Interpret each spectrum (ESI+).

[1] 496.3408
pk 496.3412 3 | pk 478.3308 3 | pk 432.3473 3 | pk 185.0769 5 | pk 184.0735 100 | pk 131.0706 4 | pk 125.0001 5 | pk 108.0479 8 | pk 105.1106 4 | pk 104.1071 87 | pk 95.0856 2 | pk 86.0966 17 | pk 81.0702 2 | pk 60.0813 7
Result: Lipid: LPC 16:0 (C24H50NO7P, [M+H]+). tR 5.4 min.
Peaks: 496.3412 = C24H51NO7P+ precursor; 184.0735 = C5H15NO4P+; 125.0001 = C2H6O4P+; 104.1071 = C5H14NO+; 86.0966 = C5H12N+; 60.0813 = C3H10N+

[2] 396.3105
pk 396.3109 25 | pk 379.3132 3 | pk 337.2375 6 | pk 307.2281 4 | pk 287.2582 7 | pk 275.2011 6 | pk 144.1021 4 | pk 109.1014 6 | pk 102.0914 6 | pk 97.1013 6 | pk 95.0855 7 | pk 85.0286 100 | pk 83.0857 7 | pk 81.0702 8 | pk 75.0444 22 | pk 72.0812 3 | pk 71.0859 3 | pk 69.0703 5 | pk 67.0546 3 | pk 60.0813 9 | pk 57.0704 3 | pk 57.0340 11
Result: acylcarnitine; CAR 16:2; C23H41NO4; [M+H]+. tR 5.0 min.
Peaks: 396.3109 = C23H42NO4+ precursor; 337.2375 = C20H33O4+ (C3H9N lost); 307.2281 = C19H31O3+ (C4H11NO lost); 287.2582 = C17H35O3+ (C6H7NO lost); 109.1014 = C8H13+; 102.0914 = C5H12NO+; 97.1013 = C7H13+; 95.0855 = C7H11+; 85.0286 = C4H5O2+; 83.0857 = C6H11+; 81.0702 = C6H9+; 75.0444 = C3H7O2+; 69.0703 = C5H9+; 60.0813 = C3H10N+; 57.0340 = C3H5O+

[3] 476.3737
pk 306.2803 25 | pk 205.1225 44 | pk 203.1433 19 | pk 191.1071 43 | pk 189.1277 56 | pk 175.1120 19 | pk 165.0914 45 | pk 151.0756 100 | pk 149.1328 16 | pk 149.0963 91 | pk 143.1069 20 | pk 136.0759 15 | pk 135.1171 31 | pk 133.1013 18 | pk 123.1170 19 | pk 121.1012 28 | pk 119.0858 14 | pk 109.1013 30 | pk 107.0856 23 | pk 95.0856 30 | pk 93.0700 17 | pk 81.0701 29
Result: Ion formula C29H50NO4+; adduct and structure open. Class: Prenol lipids. Estimated probability 0.98. tR 5.7 min.
Peaks: 306.2803 = C20H36NO+ (C9H14O3 lost); 205.1225 = C13H17O2+; 203.1433 = C14H19O+; 191.1071 = C12H15O2+; 189.1277 = C13H17O+; 175.1120 = C12H15O+; 165.0914 = C10H13O2+; 151.0756 = C9H11O2+; 149.1328 = C11H17+; 149.0963 = C10H13O+; 143.1069 = C8H15O2+; 135.1171 = C10H15+; 133.1013 = C10H13+; 123.1170 = C9H15+; 119.0858 = C9H11+; 109.1013 = C8H13+; 107.0856 = C8H11+; 95.0856 = C7H11+; 93.0700 = C7H9+; 81.0701 = C6H9+

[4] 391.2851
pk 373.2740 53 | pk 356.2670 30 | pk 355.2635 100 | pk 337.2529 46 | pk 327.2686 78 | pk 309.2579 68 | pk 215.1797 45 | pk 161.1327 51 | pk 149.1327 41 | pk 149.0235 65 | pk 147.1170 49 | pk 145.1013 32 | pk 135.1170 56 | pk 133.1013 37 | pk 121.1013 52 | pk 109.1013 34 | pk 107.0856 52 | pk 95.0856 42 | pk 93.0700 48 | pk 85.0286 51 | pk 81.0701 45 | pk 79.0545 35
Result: C24H39O4+; most likely C24H38O4 as [M+H]+. No structure assigned. Class: Steroids and steroid derivatives. Estimated probability 0.94. tR 4.3 min.
Peaks: 373.2740 = C24H37O3+ (H2O lost); 355.2635 = C24H35O2+ (2 H2O lost); 337.2529 = C24H33O+ (3 H2O lost); 327.2686 = C23H35O+ (CH2O2 + H2O lost); 309.2579 = C23H33+ (CH6O4 lost); 215.1797 = C16H23+ (C8H16O4 lost); 161.1327 = C12H17+; 149.1327 = C11H17+; 149.0235 = C8H5O3+; 147.1170 = C11H15+; 145.1013 = C11H13+; 135.1170 = C10H15+; 133.1013 = C10H13+; 109.1013 = C8H13+; 107.0856 = C8H11+; 95.0856 = C7H11+; 93.0700 = C7H9+; 85.0286 = C4H5O2+; 81.0701 = C6H9+; 79.0545 = C6H7+

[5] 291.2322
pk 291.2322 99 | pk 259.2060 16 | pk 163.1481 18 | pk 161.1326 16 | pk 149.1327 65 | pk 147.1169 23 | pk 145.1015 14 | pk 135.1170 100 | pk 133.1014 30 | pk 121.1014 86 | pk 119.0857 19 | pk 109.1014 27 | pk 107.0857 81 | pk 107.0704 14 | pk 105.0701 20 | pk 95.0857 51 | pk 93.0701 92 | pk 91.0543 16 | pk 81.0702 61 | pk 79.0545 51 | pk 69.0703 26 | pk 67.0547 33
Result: Ion formula C19H31O2+; adduct and structure open. Class: Fatty Acyls. Estimated probability 1.00. tR 6.2 min.
Peaks: 291.2322 = C19H31O2+ precursor; 259.2060 = C18H27O+ (CH4O lost); 163.1481 = C12H19+ (C7H12O2 lost); 161.1326 = C12H17+ (C7H14O2 lost); 149.1327 = C11H17+ (C8H14O2 lost); 147.1169 = C11H15+ (C8H16O2 lost); 145.1015 = C11H13+ (C8H18O2 lost); 135.1170 = C10H15+ (C9H16O2 lost); 133.1014 = C10H13+ (C9H18O2 lost); 119.0857 = C9H11+ (C10H20O2 lost); 109.1014 = C8H13+ (C11H18O2 lost); 107.0857 = C8H11+ (C11H20O2 lost); 105.0701 = C8H9+ (C11H22O2 lost); 95.0857 = C7H11+ (C12H20O2 lost); 93.0701 = C7H9+ (C12H22O2 lost); 91.0543 = C7H7+; 81.0702 = C6H9+; 79.0545 = C6H7+; 69.0703 = C5H9+; 67.0547 = C5H7+

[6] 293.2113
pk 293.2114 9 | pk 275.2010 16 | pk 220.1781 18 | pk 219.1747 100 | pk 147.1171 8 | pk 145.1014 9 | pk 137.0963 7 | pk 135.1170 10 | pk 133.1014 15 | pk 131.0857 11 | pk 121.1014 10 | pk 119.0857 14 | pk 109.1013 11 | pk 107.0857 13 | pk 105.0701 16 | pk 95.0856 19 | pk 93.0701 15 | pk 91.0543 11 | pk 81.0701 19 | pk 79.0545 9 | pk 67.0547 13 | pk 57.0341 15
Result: Ion formula C18H29O3+; adduct and structure open. Estimated probability 1.00. tR 5.1 min.
Peaks: 293.2114 = C18H29O3+ precursor; 275.2010 = C18H27O2+ (H2O lost); 219.1747 = C15H23O+ (C3H6O2 lost); 147.1171 = C11H15+ (C7H14O3 lost); 145.1014 = C11H13+ (C7H16O3 lost); 137.0963 = C9H13O+ (C9H16O2 lost); 135.1170 = C10H15+ (C8H14O3 lost); 133.1014 = C10H13+ (C8H16O3 lost); 131.0857 = C10H11+ (C8H18O3 lost); 119.0857 = C9H11+ (C9H18O3 lost); 109.1013 = C8H13+ (C10H16O3 lost); 107.0857 = C8H11+ (C10H18O3 lost); 105.0701 = C8H9+ (C10H20O3 lost); 95.0856 = C7H11+ (C11H18O3 lost); 93.0701 = C7H9+; 91.0543 = C7H7+; 81.0701 = C6H9+; 79.0545 = C6H7+; 67.0547 = C5H7+; 57.0341 = C3H5O+

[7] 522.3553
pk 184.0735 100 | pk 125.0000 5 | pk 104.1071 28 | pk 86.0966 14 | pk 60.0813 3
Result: Fragments are those of a lysophosphatidylcholine. Mass fits LPC 18:1, C26H52NO7P, as [M+H]+. tR 5.5 min.
Peaks: 184.0735 = C5H15NO4P+; 125.0000 = C2H6O4P+; 104.1071 = C5H14NO+; 86.0966 = C5H12N+

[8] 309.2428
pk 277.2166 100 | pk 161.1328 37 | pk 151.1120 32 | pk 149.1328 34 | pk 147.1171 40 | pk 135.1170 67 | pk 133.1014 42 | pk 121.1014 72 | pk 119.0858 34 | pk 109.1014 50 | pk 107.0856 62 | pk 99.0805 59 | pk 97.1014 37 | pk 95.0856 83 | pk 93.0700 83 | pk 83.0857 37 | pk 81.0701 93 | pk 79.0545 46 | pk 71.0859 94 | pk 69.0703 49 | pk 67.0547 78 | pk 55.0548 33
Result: Ion formula C19H33O3+; adduct and structure open. Estimated probability 1.00. tR 5.6 min.
Peaks: 277.2166 = C18H29O2+ (CH4O lost); 161.1328 = C12H17+ (C7H16O3 lost); 151.1120 = C10H15O+ (C9H18O2 lost); 149.1328 = C11H17+ (C8H16O3 lost); 147.1171 = C11H15+ (C8H18O3 lost); 135.1170 = C10H15+ (C9H18O3 lost); 133.1014 = C10H13+ (C9H20O3 lost); 119.0858 = C9H11+ (C10H22O3 lost); 109.1014 = C8H13+; 107.0856 = C8H11+; 99.0805 = C6H11O+; 97.1014 = C7H13+; 95.0856 = C7H11+; 93.0700 = C7H9+; 83.0857 = C6H11+; 81.0701 = C6H9+; 79.0545 = C6H7+; 71.0859 = C5H11+; 69.0703 = C5H9+; 67.0547 = C5H7+; 55.0548 = C4H7+

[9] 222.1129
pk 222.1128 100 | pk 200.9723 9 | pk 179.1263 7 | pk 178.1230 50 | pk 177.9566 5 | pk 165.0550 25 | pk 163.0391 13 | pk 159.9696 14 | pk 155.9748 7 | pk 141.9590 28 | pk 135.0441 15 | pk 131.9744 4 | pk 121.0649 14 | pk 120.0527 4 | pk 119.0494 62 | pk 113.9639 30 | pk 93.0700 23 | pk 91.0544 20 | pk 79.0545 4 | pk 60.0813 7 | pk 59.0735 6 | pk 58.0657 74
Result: Ion formula C12H16NO3+; adduct and structure open. Estimated probability 1.00. tR 6.3 min.
Peaks: 222.1128 = C12H16NO3+ precursor; 178.1230 = C11H16NO+ (CO2 lost); 165.0550 = C9H9O3+ (C3H7N lost); 163.0391 = C9H7O3+ (C3H9N lost); 135.0441 = C8H7O2+ (C4H9NO lost); 121.0649 = C8H9O+ (C4H7NO2 lost); 119.0494 = C8H7O+ (C4H9NO2 lost); 93.0700 = C7H9+ (C5H7NO3 lost); 91.0544 = C7H7+ (C5H9NO3 lost); 79.0545 = C6H7+ (C6H9NO3 lost); 60.0813 = C3H10N+ (C9H6O3 lost); 58.0657 = C3H8N+ (C9H8O3 lost)

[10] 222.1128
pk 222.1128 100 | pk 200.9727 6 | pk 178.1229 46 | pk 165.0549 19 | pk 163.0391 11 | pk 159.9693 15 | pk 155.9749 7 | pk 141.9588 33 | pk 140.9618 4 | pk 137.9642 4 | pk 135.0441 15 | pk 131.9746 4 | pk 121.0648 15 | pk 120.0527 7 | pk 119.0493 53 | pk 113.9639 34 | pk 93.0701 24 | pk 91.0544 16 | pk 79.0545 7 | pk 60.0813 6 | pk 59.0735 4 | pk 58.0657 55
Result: Ion formula C12H16NO3+; adduct and structure open. Estimated probability 1.00. tR 5.9 min.
Peaks: 222.1128 = C12H16NO3+ precursor; 178.1229 = C11H16NO+ (CO2 lost); 165.0549 = C9H9O3+ (C3H7N lost); 163.0391 = C9H7O3+ (C3H9N lost); 135.0441 = C8H7O2+ (C4H9NO lost); 121.0648 = C8H9O+ (C4H7NO2 lost); 119.0493 = C8H7O+ (C4H9NO2 lost); 93.0701 = C7H9+ (C5H7NO3 lost); 91.0544 = C7H7+ (C5H9NO3 lost); 79.0545 = C6H7+ (C6H9NO3 lost); 60.0813 = C3H10N+ (C9H6O3 lost); 58.0657 = C3H8N+ (C9H8O3 lost)

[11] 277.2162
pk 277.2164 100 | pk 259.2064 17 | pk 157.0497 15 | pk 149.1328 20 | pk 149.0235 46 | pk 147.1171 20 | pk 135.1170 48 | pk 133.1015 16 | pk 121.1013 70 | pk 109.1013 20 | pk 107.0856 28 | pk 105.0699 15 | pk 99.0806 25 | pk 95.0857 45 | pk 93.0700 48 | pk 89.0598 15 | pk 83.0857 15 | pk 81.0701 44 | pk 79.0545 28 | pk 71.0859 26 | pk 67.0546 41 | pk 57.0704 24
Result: Ion formula C18H29O2+; adduct and structure open. Class: Fatty Acyls. Estimated probability 1.00. tR 5.6 min.
Peaks: 277.2164 = C18H29O2+ precursor; 259.2064 = C18H27O+ (H2O lost); 149.1328 = C11H17+ (C7H12O2 lost); 147.1171 = C11H15+ (C7H14O2 lost); 135.1170 = C10H15+ (C8H14O2 lost); 133.1015 = C10H13+ (C8H16O2 lost); 109.1013 = C8H13+ (C10H16O2 lost); 107.0856 = C8H11+ (C10H18O2 lost); 105.0699 = C8H9+ (C10H20O2 lost); 99.0806 = C6H11O+ (C12H18O lost); 95.0857 = C7H11+ (C11H18O2 lost); 93.0700 = C7H9+ (C11H20O2 lost); 83.0857 = C6H11+ (C12H18O2 lost); 81.0701 = C6H9+ (C12H20O2 lost); 79.0545 = C6H7+ (C12H22O2 lost); 71.0859 = C5H11+; 67.0546 = C5H7+; 57.0704 = C4H9+

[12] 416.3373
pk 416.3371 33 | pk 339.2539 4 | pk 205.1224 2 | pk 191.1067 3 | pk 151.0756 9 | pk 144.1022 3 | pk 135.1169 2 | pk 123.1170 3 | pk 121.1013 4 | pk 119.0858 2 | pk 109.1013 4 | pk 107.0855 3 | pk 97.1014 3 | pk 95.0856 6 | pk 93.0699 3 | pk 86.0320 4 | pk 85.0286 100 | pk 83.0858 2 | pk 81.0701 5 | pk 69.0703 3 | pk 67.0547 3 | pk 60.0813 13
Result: Lipid: CAR 16:0;O (C23H45NO5, [M+H]+). tR 4.3 min.
Peaks: 416.3371 = C23H46NO5+ precursor; 151.0756 = C9H11O2+; 95.0856 = C7H11+; 85.0286 = C4H5O2+; 81.0701 = C6H9+; 60.0813 = C3H10N+

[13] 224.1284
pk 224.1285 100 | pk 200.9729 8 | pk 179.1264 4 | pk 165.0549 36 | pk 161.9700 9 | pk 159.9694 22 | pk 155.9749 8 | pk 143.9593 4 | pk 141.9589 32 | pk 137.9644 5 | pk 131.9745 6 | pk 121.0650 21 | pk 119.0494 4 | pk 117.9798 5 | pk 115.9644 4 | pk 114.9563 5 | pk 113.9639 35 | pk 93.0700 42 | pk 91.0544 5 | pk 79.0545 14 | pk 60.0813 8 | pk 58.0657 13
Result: Ion formula C12H18NO3+; adduct and structure open. Estimated probability 1.00. tR 5.8 min.
Peaks: 224.1285 = C12H18NO3+ precursor; 165.0549 = C9H9O3+ (C3H9N lost); 121.0650 = C8H9O+ (C4H9NO2 lost); 119.0494 = C8H7O+ (C4H11NO2 lost); 93.0700 = C7H9+ (C5H9NO3 lost); 91.0544 = C7H7+ (C5H11NO3 lost); 79.0545 = C6H7+ (C6H11NO3 lost); 60.0813 = C3H10N+ (C9H8O3 lost); 58.0657 = C3H8N+ (C9H10O3 lost)

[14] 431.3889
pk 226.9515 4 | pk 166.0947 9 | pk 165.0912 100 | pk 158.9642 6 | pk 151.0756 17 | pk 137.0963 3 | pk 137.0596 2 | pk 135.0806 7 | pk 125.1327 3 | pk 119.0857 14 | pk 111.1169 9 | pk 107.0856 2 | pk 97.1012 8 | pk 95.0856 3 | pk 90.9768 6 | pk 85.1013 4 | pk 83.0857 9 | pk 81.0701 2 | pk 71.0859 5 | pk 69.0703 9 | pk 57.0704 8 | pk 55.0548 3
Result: Level 3: C29H50O2 | [M+H]+ | alpha-Tocopherol or isomer | Cc1c(C)c2c(c(C)c1O)CCC(C)(CCCC(C)CCCC(C)CCCC(C)C)O2 Branching and double-bond position are not determined by this spectrum. tR 6.2 min.
Peaks: 165.0912 = C10H13O2+; 125.1327 = C9H17+; 111.1169 = C8H15+; 97.1012 = C7H13+; 83.0857 = C6H11+; 71.0859 = C5H11+; 57.0704 = C4H9+

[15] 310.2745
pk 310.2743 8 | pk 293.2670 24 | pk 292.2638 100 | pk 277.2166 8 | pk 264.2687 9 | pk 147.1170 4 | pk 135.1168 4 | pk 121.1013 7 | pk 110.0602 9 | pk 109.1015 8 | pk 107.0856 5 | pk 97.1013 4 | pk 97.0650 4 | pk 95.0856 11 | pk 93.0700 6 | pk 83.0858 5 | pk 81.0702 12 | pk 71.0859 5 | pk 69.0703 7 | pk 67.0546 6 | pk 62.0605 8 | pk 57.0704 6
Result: Ion formula C19H36NO2+; adduct and structure open. Estimated probability 1.00. tR 5.8 min.
Peaks: 310.2743 = C19H36NO2+ precursor; 292.2638 = C19H34NO+ (H2O lost); 264.2687 = C18H34N+ (CH2O2 lost); 147.1170 = C11H15+ (C8H21NO2 lost); 110.0602 = C6H8NO+; 109.1015 = C8H13+; 107.0856 = C8H11+; 97.1013 = C7H13+; 95.0856 = C7H11+; 93.0700 = C7H9+; 83.0858 = C6H11+; 81.0702 = C6H9+; 71.0859 = C5H11+; 69.0703 = C5H9+; 67.0546 = C5H7+; 62.0605 = C2H8NO+; 57.0704 = C4H9+

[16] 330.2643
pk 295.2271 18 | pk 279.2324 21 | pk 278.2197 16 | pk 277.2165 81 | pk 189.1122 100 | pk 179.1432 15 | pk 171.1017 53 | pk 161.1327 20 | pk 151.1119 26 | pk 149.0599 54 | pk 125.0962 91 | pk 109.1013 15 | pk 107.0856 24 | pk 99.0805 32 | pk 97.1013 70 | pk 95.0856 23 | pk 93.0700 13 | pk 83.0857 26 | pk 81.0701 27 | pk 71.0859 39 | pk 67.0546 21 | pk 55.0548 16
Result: Ion formula C18H36NO4+; adduct and structure open. Class: Fatty Acyls. Estimated probability 1.00. tR 4.5 min.
Peaks: 295.2271 = C18H31O3+ (H2O + NH3 lost); 277.2165 = C18H29O2+ (2 H2O + NH3 lost); 189.1122 = C9H17O4+ (C9H19N lost); 179.1432 = C12H19O+ (C6H17NO3 lost); 171.1017 = C9H15O3+ (C9H21NO lost); 161.1327 = C12H17+ (C6H19NO4 lost); 151.1119 = C10H15O+ (C8H21NO3 lost); 149.0599 = C9H9O2+ (C9H27NO2 lost); 125.0962 = C8H13O+; 109.1013 = C8H13+; 107.0856 = C8H11+; 99.0805 = C6H11O+; 97.1013 = C7H13+; 95.0856 = C7H11+; 93.0700 = C7H9+; 83.0857 = C6H11+; 81.0701 = C6H9+; 71.0859 = C5H11+; 67.0546 = C5H7+; 55.0548 = C4H7+

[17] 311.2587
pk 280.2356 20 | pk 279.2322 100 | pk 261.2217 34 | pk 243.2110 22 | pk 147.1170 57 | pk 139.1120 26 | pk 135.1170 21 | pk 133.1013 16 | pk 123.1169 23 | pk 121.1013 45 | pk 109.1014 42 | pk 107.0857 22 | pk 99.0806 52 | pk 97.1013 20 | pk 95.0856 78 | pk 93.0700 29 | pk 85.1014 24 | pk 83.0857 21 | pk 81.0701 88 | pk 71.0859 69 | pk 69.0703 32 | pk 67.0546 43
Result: Ion formula C19H35O3+; adduct and structure open. Class: Fatty Acyls. Estimated probability 1.00. tR 6.4 min.
Peaks: 279.2322 = C18H31O2+ (CH4O lost); 261.2217 = C18H29O+ (CH6O2 lost); 243.2110 = C18H27+ (CH8O3 lost); 147.1170 = C11H15+ (C8H20O3 lost); 139.1120 = C9H15O+ (C10H20O2 lost); 135.1170 = C10H15+ (C9H20O3 lost); 133.1013 = C10H13+ (C9H22O3 lost); 123.1169 = C9H15+ (C10H20O3 lost); 109.1014 = C8H13+; 107.0857 = C8H11+; 99.0806 = C6H11O+; 97.1013 = C7H13+; 95.0856 = C7H11+; 93.0700 = C7H9+; 85.1014 = C6H13+; 83.0857 = C6H11+; 81.0701 = C6H9+; 71.0859 = C5H11+; 69.0703 = C5H9+; 67.0546 = C5H7+

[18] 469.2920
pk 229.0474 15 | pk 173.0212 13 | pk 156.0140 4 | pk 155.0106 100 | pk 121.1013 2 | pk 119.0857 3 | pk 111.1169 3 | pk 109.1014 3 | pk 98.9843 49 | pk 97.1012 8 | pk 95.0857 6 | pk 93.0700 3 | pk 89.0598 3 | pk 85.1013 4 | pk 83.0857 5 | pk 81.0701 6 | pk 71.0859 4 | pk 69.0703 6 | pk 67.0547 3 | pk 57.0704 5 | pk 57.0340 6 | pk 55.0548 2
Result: [M+H]+ of LPG O-16:1, C22H45O8P. Estimated probability 0.91. tR 5.6 min.
Peaks: 229.0474 = C6H14O7P+; 173.0212 = C3H10O6P+; 155.0106 = C3H8O5P+; 98.9843 = H4O4P+; 97.1012 = C7H13+; 95.0857 = C7H11+; 83.0857 = C6H11+; 81.0701 = C6H9+; 71.0859 = C5H11+; 69.0703 = C5H9+; 57.0704 = C4H9+; 57.0340 = C3H5O+

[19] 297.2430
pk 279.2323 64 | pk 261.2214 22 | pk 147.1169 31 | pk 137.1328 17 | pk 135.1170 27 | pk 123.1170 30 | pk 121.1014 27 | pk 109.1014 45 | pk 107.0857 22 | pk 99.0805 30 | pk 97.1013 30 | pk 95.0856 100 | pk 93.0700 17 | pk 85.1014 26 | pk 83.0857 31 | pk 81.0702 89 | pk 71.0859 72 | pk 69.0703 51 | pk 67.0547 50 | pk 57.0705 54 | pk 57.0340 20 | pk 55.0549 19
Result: Ion formula C18H33O3+; adduct and structure open. Estimated probability 1.00. tR 4.6 min.
Peaks: 279.2323 = C18H31O2+ (H2O lost); 261.2214 = C18H29O+ (2 H2O lost); 147.1169 = C11H15+ (C7H18O3 lost); 137.1328 = C10H17+ (C8H16O3 lost); 135.1170 = C10H15+ (C8H18O3 lost); 123.1170 = C9H15+ (C9H18O3 lost); 109.1014 = C8H13+ (C10H20O3 lost); 107.0857 = C8H11+ (C10H22O3 lost); 99.0805 = C6H11O+ (C12H22O2 lost); 97.1013 = C7H13+; 95.0856 = C7H11+; 93.0700 = C7H9+; 85.1014 = C6H13+; 83.0857 = C6H11+; 81.0702 = C6H9+; 71.0859 = C5H11+; 69.0703 = C5H9+; 67.0547 = C5H7+; 57.0705 = C4H9+; 57.0340 = C3H5O+; 55.0549 = C4H7+

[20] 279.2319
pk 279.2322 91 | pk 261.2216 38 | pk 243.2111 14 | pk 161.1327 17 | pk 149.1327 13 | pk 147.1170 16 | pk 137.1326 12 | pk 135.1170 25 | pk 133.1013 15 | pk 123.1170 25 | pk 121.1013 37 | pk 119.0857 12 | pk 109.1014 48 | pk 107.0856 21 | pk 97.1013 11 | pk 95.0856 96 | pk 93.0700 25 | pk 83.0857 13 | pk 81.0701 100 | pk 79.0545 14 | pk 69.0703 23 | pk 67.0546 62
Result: Ion formula C18H31O2+; adduct and structure open. Class: Fatty Acyls. Estimated probability 1.00. tR 5.2 min.
Peaks: 279.2322 = C18H31O2+ precursor; 261.2216 = C18H29O+ (H2O lost); 243.2111 = C18H27+ (2 H2O lost); 161.1327 = C12H17+ (C6H14O2 lost); 149.1327 = C11H17+ (C7H14O2 lost); 147.1170 = C11H15+ (C7H16O2 lost); 137.1326 = C10H17+ (C8H14O2 lost); 135.1170 = C10H15+ (C8H16O2 lost); 133.1013 = C10H13+ (C8H18O2 lost); 123.1170 = C9H15+ (C9H16O2 lost); 119.0857 = C9H11+ (C9H20O2 lost); 109.1014 = C8H13+ (C10H18O2 lost); 107.0856 = C8H11+ (C10H20O2 lost); 97.1013 = C7H13+ (C11H18O2 lost); 95.0856 = C7H11+ (C11H20O2 lost); 93.0700 = C7H9+ (C11H22O2 lost); 83.0857 = C6H11+ (C12H20O2 lost); 81.0701 = C6H9+ (C12H22O2 lost); 79.0545 = C6H7+; 69.0703 = C5H9+; 67.0546 = C5H7+

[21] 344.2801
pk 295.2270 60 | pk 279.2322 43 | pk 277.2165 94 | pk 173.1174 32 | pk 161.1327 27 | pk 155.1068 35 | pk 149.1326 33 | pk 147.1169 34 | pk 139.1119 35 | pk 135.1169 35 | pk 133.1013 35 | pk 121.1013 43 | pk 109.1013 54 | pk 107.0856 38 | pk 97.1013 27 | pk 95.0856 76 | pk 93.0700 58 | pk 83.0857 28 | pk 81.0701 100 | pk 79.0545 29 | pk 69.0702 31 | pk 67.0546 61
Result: Ion formula C19H38NO4+; adduct and structure open. Class: Fatty Acyls. Estimated probability 1.00. tR 5.4 min.
Peaks: 295.2270 = C18H31O3+ (CH7NO lost); 279.2322 = C18H31O2+ (CH7NO2 lost); 277.2165 = C18H29O2+ (CH9NO2 lost); 173.1174 = C9H17O3+ (C10H21NO lost); 161.1327 = C12H17+ (C7H21NO4 lost); 155.1068 = C9H15O2+ (C10H23NO2 lost); 149.1326 = C11H17+ (C8H21NO4 lost); 147.1169 = C11H15+ (C8H23NO4 lost); 139.1119 = C9H15O+; 135.1169 = C10H15+; 133.1013 = C10H13+; 109.1013 = C8H13+; 107.0856 = C8H11+; 97.1013 = C7H13+; 95.0856 = C7H11+; 93.0700 = C7H9+; 83.0857 = C6H11+; 81.0701 = C6H9+; 79.0545 = C6H7+; 69.0702 = C5H9+; 67.0546 = C5H7+

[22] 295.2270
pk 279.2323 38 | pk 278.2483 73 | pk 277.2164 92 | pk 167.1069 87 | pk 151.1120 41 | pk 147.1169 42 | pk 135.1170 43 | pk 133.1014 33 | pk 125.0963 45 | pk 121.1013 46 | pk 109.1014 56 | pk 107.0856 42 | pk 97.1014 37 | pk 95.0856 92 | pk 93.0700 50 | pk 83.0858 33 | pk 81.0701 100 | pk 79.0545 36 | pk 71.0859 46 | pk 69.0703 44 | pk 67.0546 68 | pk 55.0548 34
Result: Ion formula C18H31O3+; adduct and structure open. Estimated probability 1.00. tR 5.6 min.
Peaks: 277.2164 = C18H29O2+ (H2O lost); 167.1069 = C10H15O2+ (C8H16O lost); 151.1120 = C10H15O+ (C8H16O2 lost); 147.1169 = C11H15+ (C7H16O3 lost); 135.1170 = C10H15+ (C8H16O3 lost); 133.1014 = C10H13+ (C8H18O3 lost); 125.0963 = C8H13O+ (C10H18O2 lost); 109.1014 = C8H13+ (C10H18O3 lost); 107.0856 = C8H11+ (C10H20O3 lost); 97.1014 = C7H13+ (C11H18O3 lost); 95.0856 = C7H11+; 93.0700 = C7H9+; 83.0858 = C6H11+; 81.0701 = C6H9+; 79.0545 = C6H7+; 71.0859 = C5H11+; 69.0703 = C5H9+; 67.0546 = C5H7+; 55.0548 = C4H7+

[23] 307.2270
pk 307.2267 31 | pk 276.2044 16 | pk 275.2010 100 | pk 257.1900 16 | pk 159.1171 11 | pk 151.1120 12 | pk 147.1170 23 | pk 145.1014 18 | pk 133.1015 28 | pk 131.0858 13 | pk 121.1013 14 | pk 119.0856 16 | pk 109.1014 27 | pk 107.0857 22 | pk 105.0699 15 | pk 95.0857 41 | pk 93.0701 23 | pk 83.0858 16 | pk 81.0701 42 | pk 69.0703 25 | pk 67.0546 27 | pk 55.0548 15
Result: Ion formula C19H31O3+; adduct and structure open. Estimated probability 1.00. tR 5.7 min.
Peaks: 307.2267 = C19H31O3+ precursor; 275.2010 = C18H27O2+ (CH4O lost); 257.1900 = C18H25O+ (CH6O2 lost); 159.1171 = C12H15+ (C7H16O3 lost); 151.1120 = C10H15O+ (C9H16O2 lost); 147.1170 = C11H15+ (C8H16O3 lost); 145.1014 = C11H13+ (C8H18O3 lost); 133.1015 = C10H13+ (C9H18O3 lost); 131.0858 = C10H11+ (C9H20O3 lost); 119.0856 = C9H11+ (C10H20O3 lost); 109.1014 = C8H13+ (C11H18O3 lost); 107.0857 = C8H11+; 105.0699 = C8H9+; 95.0857 = C7H11+; 93.0701 = C7H9+; 83.0858 = C6H11+; 81.0701 = C6H9+; 69.0703 = C5H9+; 67.0546 = C5H7+; 55.0548 = C4H7+
Structure candidates for C19H30O3 [M+H]+, most likely first: CCC=CCC1C(=O)C=CC1CCCCCCCC(=O)OC (0.10); something else (0.90)

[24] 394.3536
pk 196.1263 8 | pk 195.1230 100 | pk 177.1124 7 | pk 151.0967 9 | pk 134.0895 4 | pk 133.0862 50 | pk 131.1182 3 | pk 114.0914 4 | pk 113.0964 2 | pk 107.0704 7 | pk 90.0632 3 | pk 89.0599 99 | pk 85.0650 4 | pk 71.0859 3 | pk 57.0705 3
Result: C21H48NO5+; most likely C21H44O5 as [M+NH4]+. No structure assigned. Estimated probability 0.98. tR 6.1 min.
Peaks: 195.1230 = C8H19O5+ (C13H29N lost); 151.0967 = C6H15O4+; 107.0704 = C4H11O3+
Structure candidates for C21H44O5 [M+NH4]+, most likely first: 2-[2-[2-(2-tridecoxyethoxy)ethoxy]ethoxy]ethanol, CCCCCCCCCCCCCOCCOCCOCCOCCO (0.13); 2-[2-[2-(2-tridecan-7-yloxyethoxy)ethoxy]ethoxy]ethanol, CCCCCCC(CCCCCC)OCCOCCOCCOCCO (0.06); CCCCCCCCCCCC(C)OCCOCCOCCOCCO (in silico) (0.04); something else (0.77)

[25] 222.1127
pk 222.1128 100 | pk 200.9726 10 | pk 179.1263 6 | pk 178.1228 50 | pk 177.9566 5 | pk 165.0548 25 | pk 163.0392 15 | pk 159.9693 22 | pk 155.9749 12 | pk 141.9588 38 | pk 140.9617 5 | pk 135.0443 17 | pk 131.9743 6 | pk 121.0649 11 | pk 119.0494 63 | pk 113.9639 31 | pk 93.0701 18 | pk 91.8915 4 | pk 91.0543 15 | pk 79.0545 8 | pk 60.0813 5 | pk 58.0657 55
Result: Ion formula C12H16NO3+; adduct and structure open. Estimated probability 1.00. tR 6.1 min.
Peaks: 222.1128 = C12H16NO3+ precursor; 178.1228 = C11H16NO+ (CO2 lost); 165.0548 = C9H9O3+ (C3H7N lost); 163.0392 = C9H7O3+ (C3H9N lost); 135.0443 = C8H7O2+ (C4H9NO lost); 121.0649 = C8H9O+ (C4H7NO2 lost); 119.0494 = C8H7O+ (C4H9NO2 lost); 93.0701 = C7H9+ (C5H7NO3 lost); 91.0543 = C7H7+ (C5H9NO3 lost); 79.0545 = C6H7+ (C6H9NO3 lost); 60.0813 = C3H10N+ (C9H6O3 lost); 58.0657 = C3H8N+ (C9H8O3 lost)

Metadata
Organism or sample type: Mus musculus
MS platform: Q Exactive
Run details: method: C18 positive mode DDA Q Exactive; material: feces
Title: Maternal Infant Mouse Antibiotics
Tags: antibiotics, milk
Accession: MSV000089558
